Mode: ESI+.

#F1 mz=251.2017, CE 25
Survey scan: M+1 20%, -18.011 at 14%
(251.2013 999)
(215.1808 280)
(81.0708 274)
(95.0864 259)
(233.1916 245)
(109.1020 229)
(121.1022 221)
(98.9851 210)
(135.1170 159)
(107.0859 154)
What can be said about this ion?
Ion formula C16H27O2+; adduct and structure open. (p = 1.00). It comes off at 20.5 min.
Annotated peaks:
81.0708 C6H9+
95.0864 C7H11+
107.0859 C8H11+
109.1020 C8H13+
121.1022 C9H13+
135.1170 C10H15+
215.1808 C16H23+ loss of 2 H2O
233.1916 C16H25O+ loss of H2O
251.2013 C16H27O2+ precursor

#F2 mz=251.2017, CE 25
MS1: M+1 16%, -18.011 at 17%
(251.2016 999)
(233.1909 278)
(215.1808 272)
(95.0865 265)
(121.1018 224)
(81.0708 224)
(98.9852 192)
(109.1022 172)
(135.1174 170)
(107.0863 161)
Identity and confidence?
Ion formula C16H27O2+; adduct and structure open. (p = 1.00). It comes off at 20.7 min.
Annotated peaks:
81.0708 C6H9+
95.0865 C7H11+
107.0863 C8H11+
109.1022 C8H13+
121.1018 C9H13+
135.1174 C10H15+
215.1808 C16H23+ loss of 2 H2O
233.1909 C16H25O+ loss of H2O
251.2016 C16H27O2+ precursor

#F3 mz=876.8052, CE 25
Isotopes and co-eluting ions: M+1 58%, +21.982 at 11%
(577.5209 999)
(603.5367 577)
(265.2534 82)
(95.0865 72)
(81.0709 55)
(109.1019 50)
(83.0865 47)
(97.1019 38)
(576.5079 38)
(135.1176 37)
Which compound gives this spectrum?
Lipid: TG 52:2 (C55H102O6, [M+NH4]+). Only the total of carbons and double bonds is known. It comes off at 20.6 min.
Annotated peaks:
81.0709 C6H9+
83.0865 C6H11+
95.0865 C7H11+
109.1019 C8H13+

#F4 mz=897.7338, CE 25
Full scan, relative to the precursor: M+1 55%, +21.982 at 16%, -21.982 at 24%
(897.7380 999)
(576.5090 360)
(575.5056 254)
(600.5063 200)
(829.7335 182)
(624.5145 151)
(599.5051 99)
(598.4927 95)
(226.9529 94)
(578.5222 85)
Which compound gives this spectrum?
Tentative composition C55H102KO6+. It comes off at 20.5 min.
Annotated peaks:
575.5056 C37H67O4+
576.5090 C39H69K+•
578.5222 C39H71K+•
829.7335 C53H97O6+ loss of C2H5K
897.7380 C55H102KO6+ precursor

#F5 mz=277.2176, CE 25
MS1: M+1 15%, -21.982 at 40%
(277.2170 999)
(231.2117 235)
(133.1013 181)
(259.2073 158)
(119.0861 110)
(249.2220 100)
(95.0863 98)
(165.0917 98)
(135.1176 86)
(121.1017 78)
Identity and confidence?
Ion formula C18H29O2+; adduct and structure open. May be an in-source fragment. (p = 1.00). It comes off at 20.5 min.
Annotated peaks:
95.0863 C7H11+
119.0861 C9H11+
121.1017 C9H13+
133.1013 C10H13+
135.1176 C10H15+
165.0917 C10H13O2+
231.2117 C17H27+ loss of CH2O2
259.2073 C18H27O+ loss of H2O
277.2170 C18H29O2+ precursor

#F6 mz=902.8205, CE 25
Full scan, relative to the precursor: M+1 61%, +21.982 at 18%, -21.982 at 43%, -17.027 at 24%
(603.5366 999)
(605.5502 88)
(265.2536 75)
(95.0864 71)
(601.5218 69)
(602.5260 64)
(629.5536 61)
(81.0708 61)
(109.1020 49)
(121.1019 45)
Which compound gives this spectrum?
[M+NH4]+ of TG 54:3, C57H104O6 (rule-based lipid annotation). Only the total of carbons and double bonds is known. It comes off at 20.6 min.
Annotated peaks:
81.0708 C6H9+
95.0864 C7H11+
109.1020 C8H13+
121.1019 C9H13+
265.2536 C18H33O+
601.5218 C39H69O4+
629.5536 C41H73O4+

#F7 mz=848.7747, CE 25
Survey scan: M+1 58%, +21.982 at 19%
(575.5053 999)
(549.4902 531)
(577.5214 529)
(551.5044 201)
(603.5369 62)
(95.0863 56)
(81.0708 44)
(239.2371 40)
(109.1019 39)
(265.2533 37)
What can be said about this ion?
Lipid: TG 50:2 (C53H98O6, [M+NH4]+). Only the total of carbons and double bonds is known. It comes off at 20.5 min.
Annotated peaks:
81.0708 C6H9+
95.0863 C7H11+
549.4902 C35H65O4+
577.5214 C37H69O4+
603.5369 C39H71O4+

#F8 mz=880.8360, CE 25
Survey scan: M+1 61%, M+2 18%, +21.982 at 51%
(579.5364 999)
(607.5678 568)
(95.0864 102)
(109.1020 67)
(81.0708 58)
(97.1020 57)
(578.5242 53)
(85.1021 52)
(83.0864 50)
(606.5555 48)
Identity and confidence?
Lipid: TG 52:0 (C55H106O6, [M+NH4]+). Only the total of carbons and double bonds is known. It comes off at 20.4 min.
Annotated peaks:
81.0708 C6H9+
83.0864 C6H11+
85.1021 C6H13+
95.0864 C7H11+
97.1020 C7H13+
109.1020 C8H13+

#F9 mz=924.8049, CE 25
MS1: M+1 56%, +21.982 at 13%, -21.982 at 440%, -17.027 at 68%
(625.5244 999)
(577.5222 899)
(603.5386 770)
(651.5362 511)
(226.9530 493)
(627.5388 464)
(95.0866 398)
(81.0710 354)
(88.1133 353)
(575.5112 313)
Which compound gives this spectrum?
Ion formula C59H106NO6+; adduct and structure open. Likely class: Glycerolipids. (p = 0.98). It comes off at 20.5 min.
Annotated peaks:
81.0710 C6H9+
95.0866 C7H11+
575.5112 C40H65NO+•
577.5222 C37H69O4+
603.5386 C39H71O4+
625.5244 C41H69O4+
627.5388 C41H71O4+

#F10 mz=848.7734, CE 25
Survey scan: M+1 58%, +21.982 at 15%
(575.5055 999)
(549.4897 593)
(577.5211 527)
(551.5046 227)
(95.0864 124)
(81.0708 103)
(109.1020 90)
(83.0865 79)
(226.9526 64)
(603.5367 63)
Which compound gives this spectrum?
triacylglycerol; TG 50:2; C53H98O6; [M+NH4]+. It comes off at 20.6 min.
Annotated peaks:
81.0708 C6H9+
83.0865 C6H11+
95.0864 C7H11+
109.1020 C8H13+
549.4897 C35H65O4+
575.5055 C37H67O4+
577.5211 C37H69O4+

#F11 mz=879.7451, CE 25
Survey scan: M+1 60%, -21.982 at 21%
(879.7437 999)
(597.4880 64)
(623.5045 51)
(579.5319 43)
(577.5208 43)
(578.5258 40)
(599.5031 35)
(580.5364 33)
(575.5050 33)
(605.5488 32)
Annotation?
Ion C55H100NaO6+, likely [M+Na]+ of C55H100O6; structure open. Likely class: Glycerolipids. (p = 0.97). It comes off at 20.7 min.
Annotated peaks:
575.5050 C35H68NaO4+
577.5208 C35H70NaO4+
597.4880 C37H66NaO4+
623.5045 C39H68NaO4+
879.7437 C55H100NaO6+ precursor

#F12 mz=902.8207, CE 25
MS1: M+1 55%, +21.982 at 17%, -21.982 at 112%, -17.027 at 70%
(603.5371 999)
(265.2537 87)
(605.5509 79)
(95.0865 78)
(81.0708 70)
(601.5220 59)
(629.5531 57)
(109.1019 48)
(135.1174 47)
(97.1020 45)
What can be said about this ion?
Lipid: TG 54:3 (C57H104O6, [M+NH4]+). Sum composition; the individual chains are not resolved. It comes off at 20.5 min.
Annotated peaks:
81.0708 C6H9+
95.0865 C7H11+
97.1020 C7H13+
109.1019 C8H13+
135.1174 C10H15+
265.2537 C18H33O+
601.5220 C39H69O4+
603.5371 C39H71O4+
629.5531 C41H73O4+

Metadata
Instrument: Thermo Q Exactive Plus Orbitrap
Method: positive mode, reversed phase C18
Run type: pooled QC
Sample: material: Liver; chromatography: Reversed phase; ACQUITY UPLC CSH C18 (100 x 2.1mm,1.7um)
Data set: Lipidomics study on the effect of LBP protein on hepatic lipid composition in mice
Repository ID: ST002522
